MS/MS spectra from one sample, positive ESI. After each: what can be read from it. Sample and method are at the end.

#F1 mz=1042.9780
1042.973(10000) = precursor
1025.945(351) = C67H125O6+ (loss of NH3)
771.722(395) = C51H95O4+
769.705(104) = C51H93O4+
745.706(2217) = C49H93O4+
743.691(2155) = C49H91O4+
601.519(1957) = C39H69O4+
575.502(86)
573.489(324)
263.238(60)
Interpretation: Best ion formula, uncertain: C67H128NO6+. Retention 11.9 min.

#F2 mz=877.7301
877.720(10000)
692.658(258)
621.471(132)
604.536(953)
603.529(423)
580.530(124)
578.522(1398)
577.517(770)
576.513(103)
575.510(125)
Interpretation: Not annotated. Retention 17.9 min.

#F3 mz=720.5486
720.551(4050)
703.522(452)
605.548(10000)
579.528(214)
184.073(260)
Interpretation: Ion formula C39H79NO8P+; adduct and structure open. Likely class: Glycerophospholipids. Retention 15.9 min.

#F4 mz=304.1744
304.176(10000) = precursor
287.149(2900) = C14H23O6+ (loss of NH3)
269.174(667)
262.984(2151)
262.162(693)
199.169(1027) = C12H23O2+
113.060(9712) = C6H9O2+
98.976(1064)
88.113(2069)
69.037(658)
Interpretation: Ion formula C14H26NO6+; adduct and structure open. Retention 18.9 min.

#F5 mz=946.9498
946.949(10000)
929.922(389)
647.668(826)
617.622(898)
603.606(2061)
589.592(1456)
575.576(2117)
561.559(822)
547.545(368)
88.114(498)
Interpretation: Unknown. Retention 12.7 min.

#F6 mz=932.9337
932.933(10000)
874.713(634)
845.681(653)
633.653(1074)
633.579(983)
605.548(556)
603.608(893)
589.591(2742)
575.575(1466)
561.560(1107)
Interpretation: Not annotated. Retention 12.4 min.

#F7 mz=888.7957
888.784(10000)
871.772(231) = C56H103O6+ (loss of NH3)
828.549(211)
801.537(433)
703.659(1307) = C46H87O4+
603.533(696) = C39H71O4+
601.517(1031) = C39H69O4+
591.534(1035) = C38H71O4+
589.518(2095) = C38H69O4+
184.074(356)
Interpretation: Level 3: TG 53:3 | C56H102O6 | [M+NH4]+. Retention 13.3 min.

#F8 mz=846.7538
846.752(10000) = precursor
829.739(403)
661.611(9702) = C43H81O4+
601.522(811) = C39H69O4+
575.503(3054) = C37H67O4+
573.518(363)
573.486(2090) = C37H65O4+
551.499(237)
549.487(2256) = C35H65O4+
547.468(950)
Interpretation: Lipid: TG 50:3 (C53H96O6, [M+NH4]+). Retention 18.2 min.

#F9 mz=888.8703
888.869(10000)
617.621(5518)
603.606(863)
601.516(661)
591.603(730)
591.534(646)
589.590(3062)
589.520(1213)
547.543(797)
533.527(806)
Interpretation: Not annotated. Retention 11.7 min.

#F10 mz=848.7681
848.769(10000) = precursor
831.736(149)
663.617(529)
662.618(131)
603.535(302) = C39H71O4+
577.520(1647) = C37H69O4+
575.502(5449) = C37H67O4+
574.484(109)
551.503(1500) = C35H67O4+
549.486(1736)
Interpretation: [M+NH4]+ of TG 50:2, C53H98O6 (rule-based lipid annotation). Retention 18.4 min.

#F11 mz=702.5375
702.543(10000) = precursor
685.507(355)
561.525(1037) = C37H69O3+
419.254(1179)
390.276(559) = C20H41NO4P+
364.261(1212) = C18H39NO4P+
339.290(3049) = C21H39O3+
313.275(914) = C19H37O3+
265.251(477)
155.011(370) = C3H8O5P+
Interpretation: Likely formula C39H76NO7P ([M+H]+, ion C39H77NO7P+). Likely class: Glycerophospholipids. Retention 13.0 min.

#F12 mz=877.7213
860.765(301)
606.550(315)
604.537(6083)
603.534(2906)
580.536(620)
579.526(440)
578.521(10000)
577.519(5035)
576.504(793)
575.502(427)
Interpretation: Unassigned. Retention 16.4 min.

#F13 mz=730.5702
730.573(10000) = precursor
712.564(142)
589.555(1080) = C39H73O3+
462.297(207) = C23H45NO6P+
392.292(1770) = C20H43NO4P+
341.296(128)
340.294(283)
339.289(3555) = C21H39O3+
307.298(186)
294.315(125)
Interpretation: Likely formula C41H80NO7P ([M+H]+, ion C41H81NO7P+). Likely class: Glycerophospholipids. Retention 16.1 min.

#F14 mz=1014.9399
1014.941(10000) = precursor
997.915(404) = C65H121O6+ (loss of NH3)
741.678(117) = C49H89O4+
717.674(2247) = C47H89O4+
715.660(2413) = C47H87O4+
687.630(188) = C45H83O4+
629.550(282) = C41H73O4+
603.535(169) = C39H71O4+
601.518(2177) = C39H69O4+
575.503(105) = C37H67O4+
Interpretation: triacylglycerol; TG 62:3; C65H120O6; [M+NH4]+. Retention 11.6 min.

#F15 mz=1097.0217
1097.017(10000) = precursor
1079.996(952) = C71H131O6+ (loss of NH3)
801.773(219) = C53H101O4+
799.753(2090) = C53H99O4+
797.740(338) = C53H97O4+
601.516(136)
599.505(1101)
573.479(54)
Interpretation: Likely formula C71H130O6 ([M+NH4]+, ion C71H134NO6+). Likely class: Glycerolipids. Retention 12.4 min.

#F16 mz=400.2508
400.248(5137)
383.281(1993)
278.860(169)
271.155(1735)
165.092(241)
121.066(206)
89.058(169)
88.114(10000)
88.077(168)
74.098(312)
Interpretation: No confident match or formula. Retention 17.8 min.

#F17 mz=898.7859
898.776(10000)
881.757(1066) = C57H101O6+ (loss of NH3)
863.749(88)
713.644(135) = C47H85O4+
603.533(262) = C39H71O4+
601.517(3088) = C39H69O4+
600.505(56)
599.503(1976) = C39H67O4+
263.237(55)
184.073(150)
Interpretation: [M+NH4]+ of TG 54:5, C57H100O6 (rule-based lipid annotation). Retention 14.4 min.

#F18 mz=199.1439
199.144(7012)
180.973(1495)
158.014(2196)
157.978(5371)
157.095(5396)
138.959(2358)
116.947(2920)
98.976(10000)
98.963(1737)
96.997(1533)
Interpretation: Not annotated. Retention 18.3 min.

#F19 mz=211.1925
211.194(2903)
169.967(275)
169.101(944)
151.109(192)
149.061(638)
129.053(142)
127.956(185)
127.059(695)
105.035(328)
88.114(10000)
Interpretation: Not annotated. Retention 15.7 min.

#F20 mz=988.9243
988.923(10000) = precursor
971.899(181) = C63H119O6+ (loss of NH3)
717.670(279)
715.659(857) = C47H87O4+
691.658(1305) = C45H87O4+
689.642(4292) = C45H85O4+
687.626(932) = C45H83O4+
605.549(89)
603.533(2925) = C39H71O4+
575.501(902) = C37H67O4+
Interpretation: triacylglycerol; TG 60:2; C63H118O6; [M+NH4]+. Retention 11.6 min.

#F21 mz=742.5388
742.539(8271) = precursor
725.513(2468) = C41H74O8P+ (loss of NH3)
707.507(278)
689.506(214)
627.534(10000)
601.515(989)
421.273(446) = C21H42O6P+
341.307(1306) = C21H41O3+
287.236(601) = C20H31O+
269.226(434) = C20H29+
Interpretation: Ion formula C41H77NO8P+; adduct and structure open. Likely class: Glycerophospholipids. Retention 12.4 min.

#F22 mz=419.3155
419.317(10000) = precursor
358.956(1171)
340.941(918)
314.969(1123)
265.253(1031) = C18H33O+
155.010(1257)
149.024(7361) = C8H5O3+
88.114(1670)
85.102(1126) = C6H13+
71.088(851)
Interpretation: Likely formula C26H42O4 ([M+H]+, ion C26H43O4+). Likely class: Benzene and substituted derivatives. Retention 16.6 min.
Candidates for C26H42O4 [M+H]+, with the chance of each: Diisononyl phthalate, CC(C)CCCCCCOC(=O)c1ccccc1C(=O)OCCCCCCC(C)C, p=0.28 | Dinonyl phthalate, CCCCCCCCCOC(=O)c1ccccc1C(=O)OCCCCCCCCC, p=0.05 | bis(4,5-dimethylheptyl) benzene-1,2-dicarboxylate, CCC(C)C(C)CCCOC(=O)c1ccccc1C(=O)OCCCC(C)C(C)CC, p=0.05 | Octyl decyl phthalate, CCCCCCCCCCOC(=O)c1ccccc1C(=O)OCCCCCCCC, p=0.04 | bis(3,4,5-trimethylhexyl) benzene-1,2-dicarboxylate, CC(C)C(C)C(C)CCOC(=O)c1ccccc1C(=O)OCCC(C)C(C)C(C)C, p=0.04 | not listed, p=0.54

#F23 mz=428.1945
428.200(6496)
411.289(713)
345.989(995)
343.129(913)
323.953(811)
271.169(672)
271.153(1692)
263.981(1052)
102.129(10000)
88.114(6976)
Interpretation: Unknown. Retention 14.9 min.

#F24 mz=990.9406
990.941(10000) = precursor
908.776(119)
905.755(234)
719.691(99)
717.674(2067) = C47H89O4+
691.659(2781) = C45H87O4+
689.642(1910) = C45H85O4+
605.549(1779) = C39H73O4+
577.518(1721) = C37H69O4+
549.487(97)
Interpretation: triacylglycerol; TG 60:1; C63H120O6; [M+NH4]+. Retention 11.8 min.

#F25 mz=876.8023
876.798(10000) = precursor
859.768(197)
691.655(365)
603.534(2915) = C39H71O4+
602.521(243)
579.530(375)
578.525(219)
577.518(4705) = C37H69O4+
576.507(300)
575.501(386)
Interpretation: Lipid: TG 52:2 (C55H102O6, [M+NH4]+). Retention 18.1 min.

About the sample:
Sample origin: Mus musculus
Health: diabetic
Genotype: db/db
Material: sciatic nerve
Enos background: +/+
Title: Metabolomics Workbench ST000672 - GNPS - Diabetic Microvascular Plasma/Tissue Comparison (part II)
